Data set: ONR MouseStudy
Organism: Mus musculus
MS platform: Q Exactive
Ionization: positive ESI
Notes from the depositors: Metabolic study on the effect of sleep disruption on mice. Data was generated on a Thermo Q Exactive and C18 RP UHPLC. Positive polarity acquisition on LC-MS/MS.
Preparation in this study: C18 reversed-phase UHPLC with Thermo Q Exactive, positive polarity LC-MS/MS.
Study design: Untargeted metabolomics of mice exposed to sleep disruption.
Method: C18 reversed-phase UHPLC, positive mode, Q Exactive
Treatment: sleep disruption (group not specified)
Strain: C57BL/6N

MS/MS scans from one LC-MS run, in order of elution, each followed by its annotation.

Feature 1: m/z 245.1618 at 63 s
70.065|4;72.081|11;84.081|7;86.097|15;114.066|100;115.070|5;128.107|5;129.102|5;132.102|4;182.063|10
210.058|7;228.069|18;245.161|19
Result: Ion C10H21N4O3+, likely [M+H]+ of C10H20N4O3; structure open. Class: Carboxylic acids and derivatives. Confidence 0.98.
Chance of each structure for C10H20N4O3 [M+H]+: CCC(C)C(NC(=O)CN(C)C(=N)N)C(=O)O (16%); CC(C)CC(NC(=O)CN(C)C(=N)N)C(=O)O (11%); not listed (73%)
Annotated peaks: 245.161 = C10H21N4O3+ precursor; 132.102 = C6H14NO2+; 128.107 = C7H14NO+; 114.066 = C4H8N3O+; 86.097 = C5H12N+; 84.081 = C5H10N+; 72.081 = C4H10N+; 70.065 = C4H8N+

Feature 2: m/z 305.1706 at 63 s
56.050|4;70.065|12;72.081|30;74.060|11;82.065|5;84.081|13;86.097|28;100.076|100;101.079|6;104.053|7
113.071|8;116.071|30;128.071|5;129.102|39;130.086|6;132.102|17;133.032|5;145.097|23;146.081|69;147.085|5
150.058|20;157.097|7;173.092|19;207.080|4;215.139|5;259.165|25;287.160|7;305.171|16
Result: Ion C13H25N2O6+, likely [M+H]+ of C13H24N2O6; structure open. Class: Carboxylic acids and derivatives. Confidence 0.95.
Chance of each structure for C13H24N2O6 [M+H]+: CCC(C)C(NC(=O)C(NC(C)C(=O)O)C(C)O)C(=O)O (in silico) (5%); CCC(C)C(NC(=O)C(C)NC(C(=O)O)C(C)O)C(=O)O (in silico) (5%); not listed (90%)
Annotated peaks: 305.171 = C13H25N2O6+ precursor; 287.160 = C13H23N2O5+ (loss of H2O); 259.165 = C12H23N2O4+ (loss of CH2O2); 215.139 = C10H19N2O3+ (loss of C3H6O3); 173.092 = C7H13N2O3+; 157.097 = C7H13N2O2+; 146.081 = C6H12NO3+; 145.097 = C6H13N2O2+; 132.102 = C6H14NO2+; 130.086 = C6H12NO2+; 128.071 = C6H10NO2+; 116.071 = C5H10NO2+; 113.071 = C5H9N2O+; 100.076 = C5H10NO+; 86.097 = C5H12N+; 84.081 = C5H10N+; 82.065 = C5H8N+; 74.060 = C3H8NO+; 72.081 = C4H10N+; 70.065 = C4H8N+; 56.050 = C3H6N+

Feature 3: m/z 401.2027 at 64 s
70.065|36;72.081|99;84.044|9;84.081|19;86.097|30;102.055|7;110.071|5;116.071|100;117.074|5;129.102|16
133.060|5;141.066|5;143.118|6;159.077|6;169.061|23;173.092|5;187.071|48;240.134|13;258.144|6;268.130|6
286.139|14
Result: Ion C17H29N4O7+, likely [M+H]+ of C17H28N4O7; structure open. Confidence 0.93.
Chance of each structure for C17H28N4O7 [M+H]+: CC(C)C(NC(=O)CNC(=O)C(N)CCC(=O)O)C(=O)N1CCCC1C(=O)O (in silico) (16%); not listed (84%)
Annotated peaks: 286.139 = C12H20N3O5+; 268.130 = C12H18N3O4+; 258.144 = C11H20N3O4+; 240.134 = C11H18N3O3+; 187.071 = C7H11N2O4+; 173.092 = C7H13N2O3+; 169.061 = C7H9N2O3+; 159.077 = C6H11N2O3+; 143.118 = C7H15N2O+; 141.066 = C6H9N2O2+; 133.060 = C4H9N2O3+; 116.071 = C5H10NO2+; 110.071 = C5H8N3+; 102.055 = C4H8NO2+; 86.097 = C5H12N+; 84.081 = C5H10N+; 84.044 = C4H6NO+; 72.081 = C4H10N+; 70.065 = C4H8N+

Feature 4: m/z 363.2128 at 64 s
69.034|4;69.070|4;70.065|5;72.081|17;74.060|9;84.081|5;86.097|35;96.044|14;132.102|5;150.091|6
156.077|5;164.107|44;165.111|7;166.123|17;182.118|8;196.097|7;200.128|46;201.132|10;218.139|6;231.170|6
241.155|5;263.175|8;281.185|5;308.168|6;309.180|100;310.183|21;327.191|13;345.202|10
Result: Ion C16H31N2O7+, likely [M+H]+ of C16H30N2O7; structure open. Confidence 0.98.
Annotated peaks: 345.202 = C16H29N2O6+ (loss of H2O); 327.191 = C16H27N2O5+ (loss of 2 H2O); 309.180 = C16H25N2O4+ (loss of 3 H2O); 281.185 = C15H25N2O3+ (loss of CH6O4); 263.175 = C15H23N2O2+; 241.155 = C12H21N2O3+; 231.170 = C11H23N2O3+; 218.139 = C10H20NO4+; 200.128 = C10H18NO3+; 196.097 = C10H14NO3+; 182.118 = C10H16NO2+; 166.123 = C10H16NO+; 164.107 = C10H14NO+; 150.091 = C9H12NO+; 132.102 = C6H14NO2+; 96.044 = C5H6NO+; 86.097 = C5H12N+; 84.081 = C5H10N+; 74.060 = C3H8NO+; 72.081 = C4H10N+; 70.065 = C4H8N+; 69.070 = C5H9+; 69.034 = C4H5O+

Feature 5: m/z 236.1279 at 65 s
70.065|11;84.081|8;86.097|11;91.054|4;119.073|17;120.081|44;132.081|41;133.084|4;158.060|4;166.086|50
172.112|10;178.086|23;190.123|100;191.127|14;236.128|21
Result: Ion C13H18NO3+, likely [M+H]+ of C13H17NO3; structure open. Class: Carboxylic acids and derivatives. Confidence 0.97.
Chance of each structure for C13H17NO3 [M+H]+: 2-(2-methylpropanoylamino)-3-phenylpropanoic acid, CC(C)C(=O)NC(Cc1ccccc1)C(=O)O (8%); CC(=O)C(C)NC(Cc1ccccc1)C(=O)O (in silico) (6%); Phe-C4:0, CCCC(=O)NC(Cc1ccccc1)C(=O)O (5%); not listed (81%)
Annotated peaks: 236.128 = C13H18NO3+ precursor; 190.123 = C12H16NO+ (loss of CH2O2); 178.086 = C10H12NO2+ (loss of C3H6O); 172.112 = C12H14N+ (loss of CH2O2 + H2O); 166.086 = C9H12NO2+ (loss of C4H6O); 158.060 = C10H8NO+ (loss of C3H10O2); 132.081 = C9H10N+; 120.081 = C8H10N+; 119.073 = C8H9N+•; 91.054 = C7H7+; 86.097 = C5H12N+; 84.081 = C5H10N+; 70.065 = C4H8N+

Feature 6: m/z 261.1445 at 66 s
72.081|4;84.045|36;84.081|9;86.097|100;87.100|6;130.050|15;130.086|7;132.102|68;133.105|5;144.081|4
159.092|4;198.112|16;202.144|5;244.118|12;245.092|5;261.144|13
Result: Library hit: gamma-Glutamylleucine; C11H20N2O5; [M+H]+; CC(C)CC(NC(=O)CCC(N)C(=O)O)C(=O)O. No standard was run, so an isomer is possible.
Annotated peaks: 261.144 = C11H21N2O5+ precursor; 244.118 = C11H18NO5+ (loss of NH3); 198.112 = C10H16NO3+ (loss of CH5NO2); 132.102 = C6H14NO2+; 130.050 = C5H8NO3+; 86.097 = C5H12N+; 84.045 = C4H6NO+

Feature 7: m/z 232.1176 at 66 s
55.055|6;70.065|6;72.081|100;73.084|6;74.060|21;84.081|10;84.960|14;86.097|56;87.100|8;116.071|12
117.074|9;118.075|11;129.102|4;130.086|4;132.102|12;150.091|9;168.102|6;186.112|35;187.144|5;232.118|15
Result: Ion C10H18NO5+, likely [M+H]+ of C10H17NO5; structure open. Class: Carboxylic acids and derivatives. Confidence 0.97.
Annotated peaks: 232.118 = C10H18NO5+ precursor; 186.112 = C9H16NO3+ (loss of CH2O2); 168.102 = C9H14NO2+ (loss of CH2O2 + H2O); 150.091 = C9H12NO+ (loss of CH6O4); 132.102 = C6H14NO2+; 130.086 = C6H12NO2+; 116.071 = C5H10NO2+; 86.097 = C5H12N+; 84.081 = C5H10N+; 74.060 = C3H8NO+; 72.081 = C4H10N+; 70.065 = C4H8N+; 55.055 = C4H7+

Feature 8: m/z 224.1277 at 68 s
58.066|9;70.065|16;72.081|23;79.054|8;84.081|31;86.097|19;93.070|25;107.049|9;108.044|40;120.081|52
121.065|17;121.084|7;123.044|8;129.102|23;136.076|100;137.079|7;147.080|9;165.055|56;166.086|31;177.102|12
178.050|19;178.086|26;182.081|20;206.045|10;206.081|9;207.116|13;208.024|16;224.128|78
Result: Composition C12H18NO3+; not identified further. Confidence 0.99.
Annotated peaks: 224.128 = C12H18NO3+ precursor; 182.081 = C9H12NO3+ (loss of C3H6); 178.086 = C10H12NO2+ (loss of C2H6O); 166.086 = C9H12NO2+ (loss of C3H6O); 165.055 = C9H9O3+ (loss of C3H9N); 147.080 = C10H11O+ (loss of C2H7NO2); 136.076 = C8H10NO+ (loss of C4H8O2); 123.044 = C7H7O2+; 121.065 = C8H9O+; 120.081 = C8H10N+; 108.044 = C6H6NO+; 107.049 = C7H7O+; 93.070 = C7H9+; 86.097 = C5H12N+; 84.081 = C5H10N+; 79.054 = C6H7+; 72.081 = C4H10N+; 70.065 = C4H8N+; 58.066 = C3H8N+

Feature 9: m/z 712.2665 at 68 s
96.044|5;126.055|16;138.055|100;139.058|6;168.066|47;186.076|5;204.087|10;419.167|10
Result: Unknown.

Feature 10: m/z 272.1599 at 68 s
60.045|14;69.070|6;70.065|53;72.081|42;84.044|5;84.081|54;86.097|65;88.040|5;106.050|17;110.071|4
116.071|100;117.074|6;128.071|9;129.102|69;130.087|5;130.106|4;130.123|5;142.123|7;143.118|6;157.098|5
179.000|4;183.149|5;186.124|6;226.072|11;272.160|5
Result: Ion C12H22N3O4+, likely [M+H]+ of C12H21N3O4; structure open. Confidence 0.75.
Chance of each structure for C12H21N3O4 [M+H]+: Gly-Val-Pro, CC(C)C(NC(=O)CN)C(=O)N1CCCC1C(=O)O (8%); CCC(C)C(NC(N)=O)C(=O)N1CCCC1C(=O)O (in silico) (3%); not listed (89%)
Annotated peaks: 272.160 = C12H22N3O4+ precursor; 186.124 = C8H16N3O2+ (loss of C4H6O2); 183.149 = C10H19N2O+ (loss of C2H3NO3); 157.098 = C7H13N2O2+; 143.118 = C7H15N2O+; 142.123 = C8H16NO+; 130.123 = C7H16NO+; 130.087 = C6H12NO2+; 128.071 = C6H10NO2+; 116.071 = C5H10NO2+; 110.071 = C5H8N3+; 106.050 = C3H8NO3+; 88.040 = C3H6NO2+; 86.097 = C5H12N+; 84.081 = C5H10N+; 84.044 = C4H6NO+; 72.081 = C4H10N+; 70.065 = C4H8N+; 69.070 = C5H9+; 60.045 = C2H6NO+

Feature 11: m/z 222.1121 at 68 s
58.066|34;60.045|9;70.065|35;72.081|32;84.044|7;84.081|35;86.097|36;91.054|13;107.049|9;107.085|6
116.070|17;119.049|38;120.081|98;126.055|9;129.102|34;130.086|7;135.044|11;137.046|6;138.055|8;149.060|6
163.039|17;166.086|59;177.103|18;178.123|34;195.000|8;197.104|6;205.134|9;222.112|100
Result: [M+H]+ of C12H15NO3; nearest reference CCC(=O)NC(Cc1ccccc1)C(=O)O, or a close isomer.
Annotated peaks: 222.112 = C12H16NO3+ precursor; 178.123 = C11H16NO+ (loss of CO2); 166.086 = C9H12NO2+ (loss of C3H4O); 163.039 = C9H7O3+ (loss of C3H9N); 149.060 = C9H9O2+ (loss of C3H7NO); 135.044 = C8H7O2+ (loss of C4H9NO); 120.081 = C8H10N+; 119.049 = C8H7O+; 116.070 = C5H10NO2+; 107.049 = C7H7O+; 91.054 = C7H7+; 86.097 = C5H12N+; 84.081 = C5H10N+; 72.081 = C4H10N+; 70.065 = C4H8N+; 60.045 = C2H6NO+; 58.066 = C3H8N+

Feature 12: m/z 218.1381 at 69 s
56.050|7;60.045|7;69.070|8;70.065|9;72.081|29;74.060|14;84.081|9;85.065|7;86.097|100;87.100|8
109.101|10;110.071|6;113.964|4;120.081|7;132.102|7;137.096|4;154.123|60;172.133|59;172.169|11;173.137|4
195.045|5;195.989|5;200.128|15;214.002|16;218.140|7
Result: Composition C10H20NO4+; not identified further. Class: Carboxylic acids and derivatives. Confidence 1.00.
Annotated peaks: 218.140 = C10H20NO4+ precursor; 200.128 = C10H18NO3+ (loss of H2O); 172.133 = C9H18NO2+ (loss of CH2O2); 154.123 = C9H16NO+ (loss of CH2O2 + H2O); 137.096 = C9H13O+ (loss of CH7NO3); 132.102 = C6H14NO2+ (loss of C4H6O2); 120.081 = C8H10N+ (loss of C2H10O4); 109.101 = C8H13+; 86.097 = C5H12N+; 85.065 = C5H9O+; 84.081 = C5H10N+; 74.060 = C3H8NO+; 72.081 = C4H10N+; 70.065 = C4H8N+; 69.070 = C5H9+; 60.045 = C2H6NO+; 56.050 = C3H6N+

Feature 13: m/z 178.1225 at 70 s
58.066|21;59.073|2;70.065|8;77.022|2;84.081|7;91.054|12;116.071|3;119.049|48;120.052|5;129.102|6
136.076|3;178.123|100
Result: Composition C11H16NO+; not identified further. Confidence 1.00.
Chance of each structure for C11H16NO [M]+: (2-formylphenyl)methyl-trimethylazanium, C[N+](C)(C)Cc1ccccc1C=O (38%); (3-formylphenyl)methyl-trimethylazanium, C[N+](C)(C)Cc1cccc(C=O)c1 (18%); trimethyl(phenacyl)azanium, C[N+](C)(C)CC(=O)c1ccccc1 (8%); (4-formylphenyl)methyl-trimethylazanium, C[N+](C)(C)Cc1ccc(C=O)cc1 (5%); not listed (31%)
Annotated peaks: 178.123 = C11H16NO+ precursor; 136.076 = C8H10NO+ (loss of C3H6); 119.049 = C8H7O+ (loss of C3H9N); 91.054 = C7H7+ (loss of C4H9NO); 84.081 = C5H10N+ (loss of C6H6O); 70.065 = C4H8N+; 58.066 = C3H8N+

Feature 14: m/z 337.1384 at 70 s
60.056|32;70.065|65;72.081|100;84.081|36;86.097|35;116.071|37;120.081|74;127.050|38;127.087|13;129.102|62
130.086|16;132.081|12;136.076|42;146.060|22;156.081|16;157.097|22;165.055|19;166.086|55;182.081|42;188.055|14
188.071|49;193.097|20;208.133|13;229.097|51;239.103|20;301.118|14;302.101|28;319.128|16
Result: Ion C16H21N2O6+, likely [M+H]+ of C16H20N2O6; structure open. Class: Carboxylic acids and derivatives. Confidence 0.93.
Annotated peaks: 319.128 = C16H19N2O5+ (loss of H2O); 301.118 = C16H17N2O4+ (loss of 2 H2O); 239.103 = C11H15N2O4+ (loss of C5H6O2); 229.097 = C13H13N2O2+; 208.133 = C12H18NO2+; 193.097 = C10H13N2O2+; 188.071 = C11H10NO2+; 188.055 = C7H10NO5+; 182.081 = C9H12NO3+; 166.086 = C9H12NO2+; 165.055 = C9H9O3+; 157.097 = C7H13N2O2+; 156.081 = C11H10N+; 146.060 = C9H8NO+; 136.076 = C8H10NO+; 132.081 = C9H10N+; 130.086 = C6H12NO2+; 127.087 = C6H11N2O+; 127.050 = C5H7N2O2+; 120.081 = C8H10N+; 116.071 = C5H10NO2+; 86.097 = C5H12N+; 84.081 = C5H10N+; 72.081 = C4H10N+; 70.065 = C4H8N+

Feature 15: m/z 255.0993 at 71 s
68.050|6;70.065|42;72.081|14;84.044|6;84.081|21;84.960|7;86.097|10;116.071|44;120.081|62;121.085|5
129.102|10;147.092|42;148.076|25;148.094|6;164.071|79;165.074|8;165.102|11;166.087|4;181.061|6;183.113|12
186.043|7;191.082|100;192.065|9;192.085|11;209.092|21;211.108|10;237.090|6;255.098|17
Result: Composition C11H15N2O5+; not identified further. Class: Carboxylic acids and derivatives. Confidence 0.99.
Annotated peaks: 255.098 = C11H15N2O5+ precursor; 211.108 = C10H15N2O3+ (loss of CO2); 209.092 = C10H13N2O3+ (loss of CH2O2); 192.065 = C10H10NO3+ (loss of CH5NO2); 191.082 = C10H11N2O2+ (loss of CH2O2 + H2O); 183.113 = C9H15N2O2+ (loss of C2O3); 181.061 = C8H9N2O3+ (loss of C3H6O2); 166.087 = C9H12NO2+ (loss of C2H3NO3); 165.102 = C9H13N2O+ (loss of C2H2O4); 164.071 = C9H10NO2+ (loss of C2H5NO3); 148.076 = C9H10NO+; 147.092 = C9H11N2+; 120.081 = C8H10N+; 116.071 = C5H10NO2+; 86.097 = C5H12N+; 84.081 = C5H10N+; 84.044 = C4H6NO+; 72.081 = C4H10N+; 70.065 = C4H8N+; 68.050 = C4H6N+

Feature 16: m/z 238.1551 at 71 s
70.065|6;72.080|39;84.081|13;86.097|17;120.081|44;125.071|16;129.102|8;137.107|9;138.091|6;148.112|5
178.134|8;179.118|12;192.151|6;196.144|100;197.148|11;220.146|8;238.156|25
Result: Ion C12H20N3O2+, likely [M+H]+ of C12H19N3O2; structure open. Confidence 0.78.
Annotated peaks: 238.156 = C12H20N3O2+ precursor; 220.146 = C12H18N3O+ (loss of H2O); 196.144 = C10H18N3O+ (loss of C2H2O); 179.118 = C10H15N2O+ (loss of C2H5NO); 178.134 = C10H16N3+ (loss of C2H4O2); 148.112 = C10H14N+ (loss of C2H6N2O2); 138.091 = C8H12NO+; 137.107 = C8H13N2+; 125.071 = C6H9N2O+; 120.081 = C8H10N+; 86.097 = C5H12N+; 84.081 = C5H10N+; 72.080 = C4H10N+; 70.065 = C4H8N+

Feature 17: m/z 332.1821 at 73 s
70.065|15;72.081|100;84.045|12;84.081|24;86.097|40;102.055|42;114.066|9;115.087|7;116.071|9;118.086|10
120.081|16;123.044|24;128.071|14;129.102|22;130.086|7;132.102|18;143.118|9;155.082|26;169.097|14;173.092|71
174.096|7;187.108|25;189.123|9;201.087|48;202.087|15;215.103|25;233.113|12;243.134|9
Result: Ion C14H26N3O6+, likely [M+H]+ of C14H25N3O6; structure open. Confidence 0.97.
Annotated peaks: 243.134 = C11H19N2O4+ (loss of C3H7NO2); 233.113 = C9H17N2O5+ (loss of C5H9NO); 215.103 = C9H15N2O4+; 202.087 = C12H12NO2+; 201.087 = C8H13N2O4+; 189.123 = C8H17N2O3+; 187.108 = C8H15N2O3+; 173.092 = C7H13N2O3+; 169.097 = C8H13N2O2+; 155.082 = C7H11N2O2+; 143.118 = C7H15N2O+; 132.102 = C6H14NO2+; 130.086 = C6H12NO2+; 128.071 = C6H10NO2+; 123.044 = C7H7O2+; 120.081 = C8H10N+; 118.086 = C5H12NO2+; 116.071 = C5H10NO2+; 115.087 = C5H11N2O+; 114.066 = C4H8N3O+; 102.055 = C4H8NO2+; 86.097 = C5H12N+; 84.081 = C5H10N+; 84.045 = C4H6NO+; 72.081 = C4H10N+; 70.065 = C4H8N+

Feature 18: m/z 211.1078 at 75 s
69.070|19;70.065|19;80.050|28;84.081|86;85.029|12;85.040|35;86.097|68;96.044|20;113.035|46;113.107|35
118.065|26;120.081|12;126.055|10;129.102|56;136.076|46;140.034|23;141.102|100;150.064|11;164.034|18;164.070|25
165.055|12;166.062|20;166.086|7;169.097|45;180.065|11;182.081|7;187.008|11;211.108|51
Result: Ion C10H15N2O3+, likely [M+H]+ of C10H14N2O3; structure open. Confidence 0.74.
Annotated peaks: 211.108 = C10H15N2O3+ precursor; 182.081 = C9H12NO3+ (loss of CH3N); 180.065 = C9H10NO3+ (loss of CH5N); 169.097 = C8H13N2O2+ (loss of C2H2O); 166.086 = C9H12NO2+ (loss of CH3NO); 166.062 = C9H10O3+•; 165.055 = C9H9O3+ (loss of CH6N2); 164.070 = C9H10NO2+ (loss of CH5NO); 141.102 = C7H13N2O+ (loss of C3H2O2); 140.034 = C6H6NO3+ (loss of C4H9N); 136.076 = C8H10NO+ (loss of C2H5NO2); 126.055 = C6H8NO2+ (loss of C4H7NO); 120.081 = C8H10N+ (loss of C2H5NO3); 118.065 = C8H8N+ (loss of C2H7NO3); 113.107 = C6H13N2+ (loss of C4H2O3); 113.035 = C4H5N2O2+ (loss of C6H10O); 96.044 = C5H6NO+; 86.097 = C5H12N+; 85.040 = C3H5N2O+; 85.029 = C4H5O2+; 84.081 = C5H10N+; 80.050 = C5H6N+; 70.065 = C4H8N+; 69.070 = C5H9+

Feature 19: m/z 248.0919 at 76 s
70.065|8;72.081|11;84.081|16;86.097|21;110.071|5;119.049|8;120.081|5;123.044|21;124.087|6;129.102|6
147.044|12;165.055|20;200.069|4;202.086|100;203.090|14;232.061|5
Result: Ion C13H14NO4+, likely [M+H]+ of C13H13NO4; structure open. Confidence 0.84.
Chance of each structure for C13H13NO4 [M+H]+: 2-(but-2-ynoylamino)-3-(4-hydroxyphenyl)propanoic acid, CC#CC(=O)NC(Cc1ccc(O)cc1)C(=O)O (40%); not listed (60%)
Annotated peaks: 232.061 = C12H10NO4+ (loss of CH4); 202.086 = C12H12NO2+ (loss of CH2O2); 165.055 = C9H9O3+ (loss of C4H5NO); 147.044 = C9H7O2+; 123.044 = C7H7O2+; 120.081 = C8H10N+; 119.049 = C8H7O+; 84.081 = C5H10N+; 70.065 = C4H8N+

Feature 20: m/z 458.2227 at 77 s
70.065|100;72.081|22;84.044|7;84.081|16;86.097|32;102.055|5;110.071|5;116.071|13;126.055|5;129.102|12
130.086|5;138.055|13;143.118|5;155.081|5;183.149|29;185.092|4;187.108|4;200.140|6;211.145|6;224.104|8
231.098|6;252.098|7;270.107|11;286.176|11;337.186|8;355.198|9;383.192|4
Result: Ion C19H32N5O8+, likely [M+H]+ of C19H31N5O8; structure open. Class: Polypeptides. Confidence 0.96.
Annotated peaks: 383.192 = C17H27N4O6+ (loss of C2H5NO2); 355.198 = C16H27N4O5+; 286.176 = C13H24N3O4+; 270.107 = C11H16N3O5+; 252.098 = C11H14N3O4+; 231.098 = C9H15N2O5+; 224.104 = C10H14N3O3+; 211.145 = C11H19N2O2+; 200.140 = C9H18N3O2+; 187.108 = C8H15N2O3+; 185.092 = C8H13N2O3+; 183.149 = C10H19N2O+; 155.081 = C7H11N2O2+; 143.118 = C7H15N2O+; 138.055 = C7H8NO2+; 130.086 = C6H12NO2+; 126.055 = C6H8NO2+; 116.071 = C5H10NO2+; 110.071 = C5H8N3+; 102.055 = C4H8NO2+; 86.097 = C5H12N+; 84.081 = C5H10N+; 84.044 = C4H6NO+; 72.081 = C4H10N+; 70.065 = C4H8N+

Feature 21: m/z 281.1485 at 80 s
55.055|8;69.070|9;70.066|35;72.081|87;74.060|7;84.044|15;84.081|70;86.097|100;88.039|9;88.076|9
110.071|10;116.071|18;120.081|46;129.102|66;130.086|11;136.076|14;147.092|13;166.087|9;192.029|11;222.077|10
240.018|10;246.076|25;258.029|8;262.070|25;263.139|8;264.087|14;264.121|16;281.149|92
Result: Composition C14H21N2O4+; not identified further. Class: Carboxylic acids and derivatives. Confidence 0.98.
Annotated peaks: 281.149 = C14H21N2O4+ precursor; 263.139 = C14H19N2O3+ (loss of H2O); 222.077 = C11H12NO4+ (loss of C3H9N); 166.087 = C9H12NO2+; 147.092 = C9H11N2+; 136.076 = C8H10NO+; 130.086 = C6H12NO2+; 120.081 = C8H10N+; 116.071 = C5H10NO2+; 88.076 = C4H10NO+; 88.039 = C3H6NO2+; 86.097 = C5H12N+; 84.081 = C5H10N+; 84.044 = C4H6NO+; 74.060 = C3H8NO+; 72.081 = C4H10N+; 70.066 = C4H8N+; 69.070 = C5H9+; 55.055 = C4H7+

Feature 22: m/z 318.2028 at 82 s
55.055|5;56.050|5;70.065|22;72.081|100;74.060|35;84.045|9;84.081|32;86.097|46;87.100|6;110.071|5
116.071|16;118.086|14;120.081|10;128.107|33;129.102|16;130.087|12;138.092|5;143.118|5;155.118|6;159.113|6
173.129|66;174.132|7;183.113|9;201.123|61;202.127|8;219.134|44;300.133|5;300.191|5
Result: Ion C14H28N3O5+, likely [M+H]+ of C14H27N3O5; structure open. Confidence 0.97.
Annotated peaks: 300.191 = C14H26N3O4+ (loss of H2O); 219.134 = C9H19N2O4+ (loss of C5H9NO); 201.123 = C9H17N2O3+; 183.113 = C9H15N2O2+; 173.129 = C8H17N2O2+; 159.113 = C7H15N2O2+; 155.118 = C8H15N2O+; 143.118 = C7H15N2O+; 138.092 = C8H12NO+; 130.087 = C6H12NO2+; 128.107 = C7H14NO+; 120.081 = C8H10N+; 118.086 = C5H12NO2+; 116.071 = C5H10NO2+; 110.071 = C5H8N3+; 86.097 = C5H12N+; 84.081 = C5H10N+; 84.045 = C4H6NO+; 74.060 = C3H8NO+; 72.081 = C4H10N+; 70.065 = C4H8N+; 56.050 = C3H6N+; 55.055 = C4H7+
